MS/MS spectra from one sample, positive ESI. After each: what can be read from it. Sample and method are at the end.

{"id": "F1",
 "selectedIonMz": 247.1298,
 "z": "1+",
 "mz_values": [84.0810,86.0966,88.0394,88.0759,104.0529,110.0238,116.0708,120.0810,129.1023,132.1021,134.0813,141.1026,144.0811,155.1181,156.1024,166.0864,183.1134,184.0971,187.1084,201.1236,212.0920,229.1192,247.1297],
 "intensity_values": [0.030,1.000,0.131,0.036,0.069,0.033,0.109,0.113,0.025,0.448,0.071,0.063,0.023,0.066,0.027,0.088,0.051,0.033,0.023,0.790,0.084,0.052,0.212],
 "annotation": ["","C5H12N+","C3H6NO2+","","","","C5H10NO2+","C8H10N+","","C6H14NO2+","C5H12NO3+","C7H13N2O+","","C8H15N2O+ loss of C2H4O4","","C9H12NO2+ loss of CH7NO3","C9H15N2O2+ loss of CH2O2 + H2O","","","C9H17N2O3+ loss of CH2O2","C10H14NO4+ loss of H2O + NH3","C10H17N2O4+ loss of H2O","C10H19N2O5+ (precursor)"]}
Annotation: Ion formula C10H19N2O5+; adduct and structure open. Possibly formed in the source. Estimated probability 1.00. Elutes at 1.1 min.

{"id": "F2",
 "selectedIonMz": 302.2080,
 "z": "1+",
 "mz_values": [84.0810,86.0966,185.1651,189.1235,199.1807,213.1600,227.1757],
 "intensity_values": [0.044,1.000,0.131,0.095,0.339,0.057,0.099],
 "annotation": ["C5H10N+","C5H12N+","C10H21N2O+","C8H17N2O3+","C11H23N2O+","",""]}
Annotation: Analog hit: H-Leu-Ile-OH | CCC(C)C(NC(=O)C(N)CC(C)C)C(=O)O | [M+H]+ | delta +57.0215 | +C2H3NO. That gives C14H27N3O4 ([M+H]+). The link is tentative. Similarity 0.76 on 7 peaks. Elutes at 1.3 min.

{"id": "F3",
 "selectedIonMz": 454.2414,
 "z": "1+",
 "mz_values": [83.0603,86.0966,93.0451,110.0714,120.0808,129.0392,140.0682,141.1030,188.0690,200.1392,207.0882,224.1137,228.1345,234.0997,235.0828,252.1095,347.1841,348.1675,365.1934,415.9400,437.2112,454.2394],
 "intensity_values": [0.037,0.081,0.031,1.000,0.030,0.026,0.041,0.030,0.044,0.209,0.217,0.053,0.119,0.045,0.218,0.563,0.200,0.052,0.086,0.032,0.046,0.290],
 "annotation": ["","C5H12N+","","C5H8N3+","","","","","C7H6N7+","C9H18N3O2+","C9H11N4O2+","","C10H18N3O3+","C10H12N5O2+","C10H11N4O3+","C10H14N5O3+","","C16H22N5O4+","C16H25N6O4+ loss of C3H7NO2","","","C19H32N7O6+ (precursor)"]}
Annotation: Ion C19H32N7O6+, likely [M+H]+ of C19H31N7O6; structure open. Class: Polypeptides. Estimated probability 0.97. Elutes at 1.3 min.
Candidates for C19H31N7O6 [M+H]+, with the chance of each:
- CC(C)CC(NC(=O)C(CC(N)=O)NC(=O)C(N)Cc1cnc[nH]1)C(=O)NC(C)C(=O)O (in silico) 0.16
- CCC(C)C(NC(=O)C(CC(N)=O)NC(=O)C(N)Cc1cnc[nH]1)C(=O)NC(C)C(=O)O (in silico) 0.06
- not listed 0.78

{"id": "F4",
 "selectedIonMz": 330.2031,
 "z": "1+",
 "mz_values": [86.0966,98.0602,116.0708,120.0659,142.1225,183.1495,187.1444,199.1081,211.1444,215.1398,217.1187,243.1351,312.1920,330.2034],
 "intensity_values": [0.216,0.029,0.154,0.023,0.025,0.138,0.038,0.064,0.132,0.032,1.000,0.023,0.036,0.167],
 "annotation": ["C5H12N+","","C5H10NO2+","","","C10H19N2O+","","C9H15N2O3+","C11H19N2O2+","","C9H17N2O4+","","","C15H28N3O5+ (precursor)"]}
Annotation: Ion C15H28N3O5+, likely [M+H]+ of C15H27N3O5; structure open. Class: Carboxylic acids and derivatives. Estimated probability 1.00. Elutes at 1.3 min.
Candidates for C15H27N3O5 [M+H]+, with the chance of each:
- Ile-Pro-Thr, CCC(C)C(N)C(=O)N1CCCC1C(=O)NC(C(=O)O)C(C)O 0.30
- Leu-Pro-Thr, CC(C)CC(N)C(=O)N1CCCC1C(=O)NC(C(=O)O)C(C)O 0.17
- not listed 0.53

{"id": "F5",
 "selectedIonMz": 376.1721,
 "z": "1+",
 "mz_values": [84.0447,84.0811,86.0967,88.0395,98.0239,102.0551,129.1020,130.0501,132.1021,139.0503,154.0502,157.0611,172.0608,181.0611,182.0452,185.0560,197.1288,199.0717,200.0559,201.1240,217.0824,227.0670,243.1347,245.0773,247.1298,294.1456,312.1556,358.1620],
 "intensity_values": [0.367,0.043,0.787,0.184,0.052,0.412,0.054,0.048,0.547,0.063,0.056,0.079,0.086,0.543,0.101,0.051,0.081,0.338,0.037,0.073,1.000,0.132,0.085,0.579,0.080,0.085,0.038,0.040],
 "annotation": ["C4H6NO+","C5H10N+","C5H12N+","C3H6NO2+","C4H4NO2+","C4H8NO2+","C6H13N2O+","C5H8NO3+","C6H14NO2+","C6H7N2O2+","C7H8NO3+","C6H9N2O3+","C7H10NO4+","C8H9N2O3+","C8H8NO4+","C7H9N2O4+","C10H17N2O2+","C8H11N2O4+","","C9H17N2O3+","C8H13N2O5+","C9H11N2O5+","C11H19N2O4+","C9H13N2O6+","C10H19N2O5+","C14H20N3O4+ loss of CH6O4","","C15H24N3O7+ loss of H2O"]}
Annotation: Ion C15H26N3O8+, likely [M+H]+ of C15H25N3O8; structure open. Class: Polypeptides. Estimated probability 1.00. Elutes at 1.3 min.
Candidates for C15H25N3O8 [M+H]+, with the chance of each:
- Asp-Glu-Leu, CC(C)CC(NC(=O)C(CCC(=O)O)NC(=O)C(N)CC(=O)O)C(=O)O 0.10
- Asp-Glu-Ile, CCC(C)C(NC(=O)C(CCC(=O)O)NC(=O)C(N)CC(=O)O)C(=O)O 0.07
- Glu-Asp-Ile, CCC(C)C(NC(=O)C(CC(=O)O)NC(=O)C(N)CCC(=O)O)C(=O)O 0.04
- not listed 0.79

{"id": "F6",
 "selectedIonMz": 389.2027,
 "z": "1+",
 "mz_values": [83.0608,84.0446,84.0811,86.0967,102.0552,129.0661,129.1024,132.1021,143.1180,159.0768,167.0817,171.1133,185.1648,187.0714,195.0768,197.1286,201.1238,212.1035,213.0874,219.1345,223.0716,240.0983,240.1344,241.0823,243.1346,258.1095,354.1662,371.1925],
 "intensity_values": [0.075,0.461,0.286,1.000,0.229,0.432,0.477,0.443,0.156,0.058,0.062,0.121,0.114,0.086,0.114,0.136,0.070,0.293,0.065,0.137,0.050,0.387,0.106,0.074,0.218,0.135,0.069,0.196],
 "annotation": ["C4H7N2+","C4H6NO+","C5H10N+","C5H12N+","C4H8NO2+","C5H9N2O2+","C6H13N2O+","C6H14NO2+","C7H15N2O+","C6H11N2O3+","C8H11N2O2+","C8H15N2O2+","C10H21N2O+","C7H11N2O4+","C9H11N2O3+","C10H17N2O2+","C9H17N2O3+","C9H14N3O3+","C9H13N2O4+","C9H19N2O4+","","C10H14N3O4+","C11H18N3O3+","C10H13N2O5+","C11H19N2O4+","C10H16N3O5+","C16H24N3O6+ loss of H2O + NH3","C16H27N4O6+ loss of H2O"]}
Annotation: Ion C16H29N4O7+, likely [M+H]+ of C16H28N4O7; structure open. Estimated probability 0.96. Elutes at 1.3 min.
Candidates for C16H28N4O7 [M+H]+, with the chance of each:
- Gln-Glu-Ile, CCC(C)C(NC(=O)C(CCC(=O)O)NC(=O)C(N)CCC(N)=O)C(=O)O 0.06
- Glu-Gln-Ile, CCC(C)C(NC(=O)C(CCC(N)=O)NC(=O)C(N)CCC(=O)O)C(=O)O 0.04
- not listed 0.90

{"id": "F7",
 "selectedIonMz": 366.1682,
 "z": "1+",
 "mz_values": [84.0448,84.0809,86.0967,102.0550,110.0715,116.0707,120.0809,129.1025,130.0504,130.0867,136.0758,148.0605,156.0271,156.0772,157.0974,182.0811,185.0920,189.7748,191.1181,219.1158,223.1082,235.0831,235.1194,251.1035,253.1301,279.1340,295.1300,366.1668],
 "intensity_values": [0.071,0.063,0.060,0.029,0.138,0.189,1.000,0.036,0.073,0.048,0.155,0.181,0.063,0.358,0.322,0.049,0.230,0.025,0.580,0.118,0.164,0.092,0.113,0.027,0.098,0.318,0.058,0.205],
 "annotation": ["C4H6NO+","C5H10N+","C5H12N+","","C5H8N3+","C5H10NO2+","C8H10N+","","C5H8NO3+","C6H12NO2+","C8H10NO+","C5H10NO4+","","C6H10N3O2+","C7H13N2O2+","C9H12NO3+","C8H13N2O3+","","C11H15N2O+","","C11H15N2O3+","","","","","C14H19N2O4+ loss of C3H5NO2","C14H19N2O5+ loss of C3H5NO","C17H24N3O6+ (precursor)"]}
Annotation: Ion C17H24N3O6+, likely [M+H]+ of C17H23N3O6; structure open. Estimated probability 0.99. Elutes at 1.1 min.

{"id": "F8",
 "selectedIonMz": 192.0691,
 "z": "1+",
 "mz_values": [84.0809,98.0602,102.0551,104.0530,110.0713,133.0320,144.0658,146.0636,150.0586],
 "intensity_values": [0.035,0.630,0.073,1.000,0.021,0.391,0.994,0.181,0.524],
 "annotation": ["","C5H8NO+ loss of C2H6O2S","C4H8NO2+ loss of C3H6OS","C4H10NS+ loss of C3H4O3","","C5H9O2S+ loss of C2H5NO","C6H10NO3+ loss of CH4S","C6H12NOS+ loss of CH2O2","C5H12NO2S+ loss of C2H2O"]}
Annotation: Level 2: N-acetyl-dl-methionine | C7H13NO3S | [M+H]+ | CSCCC(N=C(C)O)C(=O)O The isomer CCCC(=O)NC(CS)C(=O)O fits about as well. Belongs to Organic acids and derivatives > Carboxylic acids and derivatives. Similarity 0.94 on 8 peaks. Elutes at 1.1 min.

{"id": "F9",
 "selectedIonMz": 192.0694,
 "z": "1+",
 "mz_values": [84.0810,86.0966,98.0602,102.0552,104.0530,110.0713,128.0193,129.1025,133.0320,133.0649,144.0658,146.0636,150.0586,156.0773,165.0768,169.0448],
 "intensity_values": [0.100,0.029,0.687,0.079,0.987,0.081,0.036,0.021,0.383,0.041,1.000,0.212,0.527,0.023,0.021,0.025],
 "annotation": ["","","C5H8NO+ loss of C2H6O2S","C4H8NO2+ loss of C3H6OS","C4H10NS+ loss of C3H4O3","","","","C5H9O2S+ loss of C2H5NO","","C6H10NO3+ loss of CH4S","C6H12NOS+ loss of CH2O2","C5H12NO2S+ loss of C2H2O","","",""]}
Annotation: [M+H]+, C7H13NO3S, CSCCC(N=C(C)O)C(=O)O, N-acetyl-dl-methionine [level 2] Ambiguous: CCCC(=O)NC(CS)C(=O)O fits too. (Carboxylic acids and derivatives). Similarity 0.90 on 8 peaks. Elutes at 1.2 min.

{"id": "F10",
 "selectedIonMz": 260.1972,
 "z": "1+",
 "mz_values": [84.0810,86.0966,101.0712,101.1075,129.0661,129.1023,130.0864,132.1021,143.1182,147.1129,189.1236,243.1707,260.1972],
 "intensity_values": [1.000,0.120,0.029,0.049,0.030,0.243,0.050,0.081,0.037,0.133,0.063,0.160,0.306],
 "annotation": ["C5H10N+","C5H12N+","","C5H13N2+","","C6H13N2O+","C6H12NO2+","C6H14NO2+","","C6H15N2O2+","","C12H23N2O3+ loss of NH3","C12H26N3O3+ (precursor)"]}
Annotation: C12H25N3O3, seen as [M+H]+. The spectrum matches H-Lys-Leu-OH, N(C(=O)C(N)CCCCN)C(CC(C)C)C(=O)O (MSI level 2). Alternative with the same formula: Lysyl-Isoleucine (CCC(C)C(NC(=O)C(N)CCCCN)C(=O)O). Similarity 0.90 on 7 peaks. Elutes at 1.2 min.

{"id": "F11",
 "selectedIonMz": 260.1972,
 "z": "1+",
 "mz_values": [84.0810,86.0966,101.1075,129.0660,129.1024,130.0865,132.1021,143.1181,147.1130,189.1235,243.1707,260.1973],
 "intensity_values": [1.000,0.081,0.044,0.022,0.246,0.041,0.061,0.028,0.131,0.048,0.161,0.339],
 "annotation": ["C5H10N+","C5H12N+","C5H13N2+","","C6H13N2O+","C6H12NO2+","C6H14NO2+","","C6H15N2O2+","","C12H23N2O3+ loss of NH3","C12H26N3O3+ (precursor)"]}
Annotation: [M+H]+, C12H25N3O3, CC(C)CC(NC(=O)C(N)CCCCN)C(=O)O, H-Lys-Leu-OH [level 2] Could also be Lysyl-Isoleucine (CCC(C)C(NC(=O)C(N)CCCCN)C(=O)O). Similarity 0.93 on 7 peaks. Elutes at 1.3 min.

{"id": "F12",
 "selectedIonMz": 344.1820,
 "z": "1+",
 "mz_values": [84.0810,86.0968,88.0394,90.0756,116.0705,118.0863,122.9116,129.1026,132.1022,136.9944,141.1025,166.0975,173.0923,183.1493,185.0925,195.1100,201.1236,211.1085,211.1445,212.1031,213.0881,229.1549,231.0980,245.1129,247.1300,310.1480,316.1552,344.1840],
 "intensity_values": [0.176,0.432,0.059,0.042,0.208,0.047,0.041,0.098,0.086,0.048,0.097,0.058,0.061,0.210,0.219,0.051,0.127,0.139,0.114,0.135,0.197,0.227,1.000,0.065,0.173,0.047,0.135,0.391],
 "annotation": ["C5H10N+","C5H12N+","C3H6NO2+","","C5H10NO2+","C5H12NO2+","","C6H13N2O+","C6H14NO2+","","C7H13N2O+","C8H12N3O+","C7H13N2O3+","C10H19N2O+","C8H13N2O3+","","C9H17N2O3+","C10H15N2O3+","C11H19N2O2+","C9H14N3O3+","C9H13N2O4+","C11H21N2O3+","C9H15N2O5+","C10H17N2O5+ loss of C5H9NO","C10H19N2O5+ loss of C5H7NO","","","C15H26N3O6+ (precursor)"]}
Annotation: Ion C15H26N3O6+, likely [M+H]+ of C15H25N3O6; structure open. Estimated probability 0.99. Elutes at 1.3 min.

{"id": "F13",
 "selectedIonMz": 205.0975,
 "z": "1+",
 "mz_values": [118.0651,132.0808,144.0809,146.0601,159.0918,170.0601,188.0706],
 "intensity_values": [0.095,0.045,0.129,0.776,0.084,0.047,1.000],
 "annotation": ["C8H8N+ loss of C3H5NO2","C9H10N+ loss of C2H3NO2","C10H10N+ loss of CH3NO2","C9H8NO+ loss of C2H5NO","C10H11N2+ loss of CH2O2","C11H8NO+ loss of H2O + NH3","C11H10NO2+ loss of NH3"]}
Annotation: Level 2: Tryptophan | C11H12N2O2 | [M+H]+ | c1ccc2[nH]cc(CC(N)C(=O)O)c2c1 The isomer O=C(O)CNCc1c[nH]c2ccccc12 fits about as well. Class: Organoheterocyclic compounds / Indoles and derivatives. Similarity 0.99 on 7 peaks. Elutes at 1.3 min.

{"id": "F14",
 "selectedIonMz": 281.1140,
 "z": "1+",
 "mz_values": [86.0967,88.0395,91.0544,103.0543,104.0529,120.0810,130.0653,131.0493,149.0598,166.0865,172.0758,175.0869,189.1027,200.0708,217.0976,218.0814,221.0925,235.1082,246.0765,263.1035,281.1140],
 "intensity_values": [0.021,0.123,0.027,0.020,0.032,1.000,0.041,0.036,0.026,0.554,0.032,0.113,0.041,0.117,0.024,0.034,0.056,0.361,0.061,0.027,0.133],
 "annotation": ["","C3H6NO2+","C7H7+ benzyl/tropylium","C8H7+","","C8H10N+ phenylalanine immonium","C9H8N+","C9H7O+","C9H9O2+ (*C(Cc1ccccc1)C(=O)O)","C9H12NO2+","C11H10NO+","C10H11N2O+","C11H13N2O+ loss of C2H4O4","C12H10NO2+ loss of CH7NO3","C12H13N2O2+ loss of CH2O2 + H2O","C12H12NO3+ loss of CH5NO2","C11H13N2O3+ (*C(N)C(O)=NC(Cc1ccccc1)C(=O)O)","C12H15N2O3+ loss of CH2O2","C13H12NO4+ loss of H2O + NH3","C13H15N2O4+ loss of H2O","C13H17N2O5+ (precursor)"]}
Annotation: Neutral formula C13H16N2O5 ([M+H]+); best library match Asp-Phe, SMILES NC(CC(=O)O)C(O)=NC(Cc1ccccc1)C(=O)O. Class: Carboxylic acids and derivatives. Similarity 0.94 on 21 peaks. Elutes at 1.3 min.

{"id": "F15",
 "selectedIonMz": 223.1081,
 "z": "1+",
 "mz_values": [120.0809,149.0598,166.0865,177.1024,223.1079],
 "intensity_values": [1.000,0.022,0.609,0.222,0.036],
 "annotation": ["C8H10N+ phenylalanine immonium","C9H9O2+ (*C(Cc1ccccc1)C(=O)O)","C9H12NO2+ (*NC(Cc1ccccc1)C(=O)O)","C10H13N2O+ loss of CH2O2","C11H15N2O3+ (precursor)"]}
Annotation: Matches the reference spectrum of Glycyl-L-phenylalanine. Formula C11H14N2O3, ion [M+H]+, structure c1ccccc1CC(NC(=O)CN)C(=O)O. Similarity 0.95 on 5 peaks. Elutes at 1.3 min.

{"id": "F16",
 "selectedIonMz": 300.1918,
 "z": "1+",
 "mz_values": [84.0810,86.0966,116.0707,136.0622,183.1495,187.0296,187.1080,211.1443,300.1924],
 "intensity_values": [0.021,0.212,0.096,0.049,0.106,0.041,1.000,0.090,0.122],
 "annotation": ["","C5H12N+","C5H10NO2+","","C10H19N2O+","","C8H15N2O3+","C11H19N2O2+ loss of C3H7NO2","C14H26N3O4+ (precursor)"]}
Annotation: Ion C14H26N3O4+, likely [M+H]+ of C14H25N3O4; structure open. Estimated probability 0.98. Elutes at 1.2 min.

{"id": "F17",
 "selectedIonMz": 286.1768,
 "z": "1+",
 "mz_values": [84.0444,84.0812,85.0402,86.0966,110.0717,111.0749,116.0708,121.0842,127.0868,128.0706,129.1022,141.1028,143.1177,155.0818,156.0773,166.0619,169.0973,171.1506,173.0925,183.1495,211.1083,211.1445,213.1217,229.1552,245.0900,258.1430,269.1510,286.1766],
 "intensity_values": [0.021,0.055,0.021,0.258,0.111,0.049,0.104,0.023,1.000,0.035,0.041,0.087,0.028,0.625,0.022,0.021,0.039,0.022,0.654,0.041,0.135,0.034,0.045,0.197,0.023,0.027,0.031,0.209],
 "annotation": ["","C5H10N+","","C5H12N+","C5H8N3+","","C5H10NO2+","","C6H11N2O+","","C6H13N2O+","C7H13N2O+","","C7H11N2O2+","","","","","C7H13N2O3+","C10H19N2O+","C10H15N2O3+ loss of C3H9NO","","","C11H21N2O3+ loss of C2H3NO","","","","C13H24N3O4+ (precursor)"]}
Annotation: Ion C13H24N3O4+, likely [M+H]+ of C13H23N3O4; structure open. Class: Polypeptides. Estimated probability 0.93. Elutes at 1.2 min.
Candidates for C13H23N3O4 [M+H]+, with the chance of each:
- Gly-Pro-Leu, CC(C)CC(NC(=O)C1CCCN1C(=O)CN)C(=O)O 0.22
- Gly-Pro-Ile, CCC(C)C(NC(=O)C1CCCN1C(=O)CN)C(=O)O 0.19
- not listed 0.59

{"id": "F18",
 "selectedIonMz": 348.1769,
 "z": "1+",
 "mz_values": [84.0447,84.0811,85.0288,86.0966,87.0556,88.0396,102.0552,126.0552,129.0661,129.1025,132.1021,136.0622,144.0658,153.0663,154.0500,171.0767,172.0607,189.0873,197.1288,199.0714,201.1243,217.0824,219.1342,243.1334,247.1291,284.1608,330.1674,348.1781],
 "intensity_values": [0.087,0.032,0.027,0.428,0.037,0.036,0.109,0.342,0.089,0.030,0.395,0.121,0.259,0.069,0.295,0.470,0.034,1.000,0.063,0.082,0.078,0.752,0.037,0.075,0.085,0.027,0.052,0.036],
 "annotation": ["C4H6NO+","","","C5H12N+","","","C4H8NO2+","C6H8NO2+","C5H9N2O2+","","C6H14NO2+","","C6H10NO3+","C7H9N2O2+","C7H8NO3+","C7H11N2O3+","","C7H13N2O4+","C10H17N2O2+","C8H11N2O4+","C9H17N2O3+","C8H13N2O5+","","C11H19N2O4+","C10H19N2O5+","","C14H24N3O6+ loss of H2O","C14H26N3O7+ (precursor)"]}
Annotation: Ion C14H26N3O7+, likely [M+H]+ of C14H25N3O7; structure open. Estimated probability 1.00. Elutes at 1.3 min.

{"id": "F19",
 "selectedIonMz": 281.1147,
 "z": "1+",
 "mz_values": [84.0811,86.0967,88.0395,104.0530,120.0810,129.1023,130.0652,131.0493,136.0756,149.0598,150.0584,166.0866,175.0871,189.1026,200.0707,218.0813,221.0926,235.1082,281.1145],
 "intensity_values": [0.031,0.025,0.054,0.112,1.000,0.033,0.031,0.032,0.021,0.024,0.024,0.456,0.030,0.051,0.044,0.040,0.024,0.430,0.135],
 "annotation": ["","","C3H6NO2+","","C8H10N+ phenylalanine immonium","","C9H8N+","C9H7O+","","C9H9O2+ (*C(Cc1ccccc1)C(=O)O)","","C9H12NO2+","C10H11N2O+","","C12H10NO2+ loss of CH7NO3","","C11H13N2O3+ (*C(N)C(O)=NC(Cc1ccccc1)C(=O)O)","C12H15N2O3+ loss of CH2O2","C13H17N2O5+ (precursor)"]}
Annotation: Asp-Phe, C13H16N2O5, [M+H]+, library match (level 2). SMILES NC(CC(=O)O)C(O)=NC(Cc1ccccc1)C(=O)O. (Organic acids and derivatives / Carboxylic acids and derivatives). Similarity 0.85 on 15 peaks. Elutes at 1.2 min.

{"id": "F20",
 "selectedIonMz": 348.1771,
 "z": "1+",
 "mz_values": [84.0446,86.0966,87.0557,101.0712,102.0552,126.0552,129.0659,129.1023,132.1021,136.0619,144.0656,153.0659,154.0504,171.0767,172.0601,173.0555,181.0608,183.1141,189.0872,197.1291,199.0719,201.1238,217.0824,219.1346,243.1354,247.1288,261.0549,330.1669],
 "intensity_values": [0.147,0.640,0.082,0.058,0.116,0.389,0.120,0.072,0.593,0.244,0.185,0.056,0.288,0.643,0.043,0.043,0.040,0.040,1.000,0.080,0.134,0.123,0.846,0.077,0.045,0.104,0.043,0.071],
 "annotation": ["C4H6NO+","C5H12N+","C3H7N2O+","C4H9N2O+","C4H8NO2+","C6H8NO2+","C5H9N2O2+","C6H13N2O+","C6H14NO2+","","C6H10NO3+","C7H9N2O2+","C7H8NO3+","C7H11N2O3+","C7H10NO4+","C6H9N2O4+","","","C7H13N2O4+","C10H17N2O2+","C8H11N2O4+","C9H17N2O3+","C8H13N2O5+","C9H19N2O4+","","C10H19N2O5+","","C14H24N3O6+ loss of H2O"]}
Annotation: Ion C14H26N3O7+, likely [M+H]+ of C14H25N3O7; structure open. Estimated probability 1.00. Elutes at 1.3 min.

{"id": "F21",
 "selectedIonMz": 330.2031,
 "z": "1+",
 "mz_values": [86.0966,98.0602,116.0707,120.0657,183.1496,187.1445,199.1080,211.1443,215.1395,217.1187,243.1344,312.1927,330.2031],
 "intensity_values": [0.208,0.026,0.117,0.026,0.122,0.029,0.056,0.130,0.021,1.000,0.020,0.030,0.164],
 "annotation": ["C5H12N+","","C5H10NO2+","","C10H19N2O+","","C9H15N2O3+","C11H19N2O2+","","C9H17N2O4+","","","C15H28N3O5+ (precursor)"]}
Annotation: Ion C15H28N3O5+, likely [M+H]+ of C15H27N3O5; structure open. Estimated probability 1.00. Elutes at 1.2 min.
Candidates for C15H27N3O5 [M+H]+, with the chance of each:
- Ile-Pro-Thr, CCC(C)C(N)C(=O)N1CCCC1C(=O)NC(C(=O)O)C(C)O 0.30
- Leu-Pro-Thr, CC(C)CC(N)C(=O)N1CCCC1C(=O)NC(C(=O)O)C(C)O 0.17
- not listed 0.53

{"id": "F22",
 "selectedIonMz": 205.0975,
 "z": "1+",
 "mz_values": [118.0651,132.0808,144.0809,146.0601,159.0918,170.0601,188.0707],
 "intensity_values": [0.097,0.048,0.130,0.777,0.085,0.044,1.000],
 "annotation": ["C8H8N+ loss of C3H5NO2","C9H10N+ loss of C2H3NO2","C10H10N+ loss of CH3NO2","C9H8NO+ loss of C2H5NO","C10H11N2+ loss of CH2O2","C11H8NO+ loss of H2O + NH3","C11H10NO2+ loss of NH3"]}
Annotation: [M+H]+ of Tryptophan (C11H12N2O2); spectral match. C(=O)(O)C(N)Cc1c[nH]c2ccccc12 The spectrum does not separate it from O=C(O)CNCc1c[nH]c2ccccc12. Class: Organoheterocyclic compounds / Indoles and derivatives. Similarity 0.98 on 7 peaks. Elutes at 1.2 min.

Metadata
Organism: Bacillus subtilis
Mass spectrometer: Q Exactive
Study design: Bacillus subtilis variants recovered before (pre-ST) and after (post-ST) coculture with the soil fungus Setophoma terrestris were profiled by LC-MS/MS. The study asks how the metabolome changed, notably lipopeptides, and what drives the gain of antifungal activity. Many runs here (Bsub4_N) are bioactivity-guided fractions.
Dataset: Bacillus-Fungus interaction IV
Keywords: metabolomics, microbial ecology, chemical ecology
